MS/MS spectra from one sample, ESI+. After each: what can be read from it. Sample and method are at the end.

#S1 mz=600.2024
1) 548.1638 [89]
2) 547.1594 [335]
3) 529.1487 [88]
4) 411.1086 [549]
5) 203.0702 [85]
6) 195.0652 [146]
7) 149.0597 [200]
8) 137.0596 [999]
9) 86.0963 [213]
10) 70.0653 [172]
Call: Composition C30H34NO12+; not identified further. Estimated probability 0.94. tR 196 s.
Assigned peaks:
  m/z 547.1594 C30H27O10+
  m/z 529.1487 C30H25O9+
  m/z 411.1086 C22H19O8+
  m/z 203.0702 C12H11O3+
  m/z 195.0652 C10H11O4+
  m/z 149.0597 C9H9O2+
  m/z 137.0596 C8H9O2+

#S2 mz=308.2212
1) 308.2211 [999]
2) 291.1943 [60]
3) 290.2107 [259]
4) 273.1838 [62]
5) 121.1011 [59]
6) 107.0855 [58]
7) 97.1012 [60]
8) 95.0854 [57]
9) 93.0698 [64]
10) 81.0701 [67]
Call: Composition C18H30NO3+; not identified further. Estimated probability 0.99. tR 201 s.
Assigned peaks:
  m/z 308.2211 precursor
  m/z 291.1943 C18H27O3+
  m/z 290.2107 C18H28NO2+
  m/z 273.1838 C18H25O2+
  m/z 121.1011 C9H13+
  m/z 107.0855 C8H11+
  m/z 97.1012 C7H13+
  m/z 95.0854 C7H11+
  m/z 93.0698 C7H9+
  m/z 81.0701 C6H9+

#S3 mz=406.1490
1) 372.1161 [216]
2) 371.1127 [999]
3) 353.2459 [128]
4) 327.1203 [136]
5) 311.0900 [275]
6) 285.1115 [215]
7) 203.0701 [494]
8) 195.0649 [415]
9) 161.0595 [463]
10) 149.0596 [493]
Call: C20H24NO8+; most likely C20H20O8 as [M+NH4]+. No structure assigned. Estimated probability 0.95. tR 192 s.
Assigned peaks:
  m/z 371.1127 C20H19O7+
  m/z 327.1203 C19H19O5+
  m/z 311.0900 C18H15O5+
  m/z 285.1115 C17H17O4+
  m/z 203.0701 C12H11O3+
  m/z 195.0649 C10H11O4+
  m/z 161.0595 C10H9O2+
  m/z 149.0596 C9H9O2+

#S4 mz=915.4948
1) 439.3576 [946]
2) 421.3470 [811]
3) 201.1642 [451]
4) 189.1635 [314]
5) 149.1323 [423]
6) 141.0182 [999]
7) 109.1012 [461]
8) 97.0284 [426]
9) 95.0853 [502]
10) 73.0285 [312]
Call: Composition C46H75O18+; not identified further. Estimated probability 0.99. tR 196 s.
Assigned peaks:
  m/z 439.3576 C30H47O2+
  m/z 421.3470 C30H45O+
  m/z 201.1642 C15H21+
  m/z 189.1635 C14H21+
  m/z 149.1323 C11H17+
  m/z 141.0182 C6H5O4+
  m/z 109.1012 C8H13+
  m/z 97.0284 C5H5O2+
  m/z 95.0853 C7H11+
  m/z 73.0285 C3H5O2+

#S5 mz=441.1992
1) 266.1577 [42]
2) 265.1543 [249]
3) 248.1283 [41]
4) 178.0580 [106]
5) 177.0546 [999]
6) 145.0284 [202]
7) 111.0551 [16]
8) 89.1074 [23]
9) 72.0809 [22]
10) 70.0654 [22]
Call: Neutral formula C24H28N2O6 ([M+H]+); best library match Diferuloyl putrescine, SMILES COc1cc(C=CC(=O)NCCCCNC(=O)C=Cc2ccc(O)c(OC)c2)ccc1O. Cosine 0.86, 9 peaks. tR 191 s.
Assigned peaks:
  m/z 265.1543 C14H21N2O3+ (piece *NCCCCNC(=O)C=Cc1ccc(O)c(OC)c1)
  m/z 248.1283 C14H18NO3+ (piece *CCCCNC(=O)C=Cc1ccc(O)c(OC)c1)
  m/z 177.0546 C10H9O3+ feruloyl acylium
  m/z 145.0284 C9H5O2+

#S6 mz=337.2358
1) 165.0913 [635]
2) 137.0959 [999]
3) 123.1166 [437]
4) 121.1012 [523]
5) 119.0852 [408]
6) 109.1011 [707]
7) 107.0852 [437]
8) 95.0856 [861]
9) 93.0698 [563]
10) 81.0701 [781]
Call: Composition C20H33O4+; not identified further. Estimated probability 1.00. tR 201 s.
Assigned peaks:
  m/z 165.0913 C10H13O2+
  m/z 137.0959 C9H13O+
  m/z 123.1166 C9H15+
  m/z 121.1012 C9H13+
  m/z 119.0852 C9H11+
  m/z 109.1011 C8H13+
  m/z 107.0852 C8H11+
  m/z 95.0856 C7H11+
  m/z 93.0698 C7H9+
  m/z 81.0701 C6H9+

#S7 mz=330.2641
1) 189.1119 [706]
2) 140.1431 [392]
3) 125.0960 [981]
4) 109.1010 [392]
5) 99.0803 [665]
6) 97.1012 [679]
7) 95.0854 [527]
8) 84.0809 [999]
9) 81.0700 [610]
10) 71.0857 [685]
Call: Composition C18H36NO4+; not identified further. Estimated probability 1.00. tR 192 s.
Assigned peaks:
  m/z 189.1119 C9H17O4+
  m/z 140.1431 C9H18N+
  m/z 125.0960 C8H13O+
  m/z 109.1010 C8H13+
  m/z 99.0803 C6H11O+
  m/z 97.1012 C7H13+
  m/z 95.0854 C7H11+
  m/z 84.0809 C5H10N+
  m/z 81.0700 C6H9+
  m/z 71.0857 C5H11+

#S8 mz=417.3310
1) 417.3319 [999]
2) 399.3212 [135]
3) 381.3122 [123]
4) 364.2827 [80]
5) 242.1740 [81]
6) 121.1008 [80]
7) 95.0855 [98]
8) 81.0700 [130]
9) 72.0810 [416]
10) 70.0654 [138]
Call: C22H45N2O5+; most likely C22H44N2O5 as [M+H]+. No structure assigned. Estimated probability 0.86. tR 195 s.
Assigned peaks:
  m/z 417.3319 precursor
  m/z 399.3212 C22H43N2O4+
  m/z 381.3122 C22H41N2O3+
  m/z 364.2827 C22H38NO3+
  m/z 242.1740 C13H24NO3+
  m/z 121.1008 C9H13+
  m/z 95.0855 C7H11+
  m/z 81.0700 C6H9+
  m/z 72.0810 C4H10N+
  m/z 70.0654 C4H8N+

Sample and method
Source: Mus musculus
Instrument: Q Exactive
Preparation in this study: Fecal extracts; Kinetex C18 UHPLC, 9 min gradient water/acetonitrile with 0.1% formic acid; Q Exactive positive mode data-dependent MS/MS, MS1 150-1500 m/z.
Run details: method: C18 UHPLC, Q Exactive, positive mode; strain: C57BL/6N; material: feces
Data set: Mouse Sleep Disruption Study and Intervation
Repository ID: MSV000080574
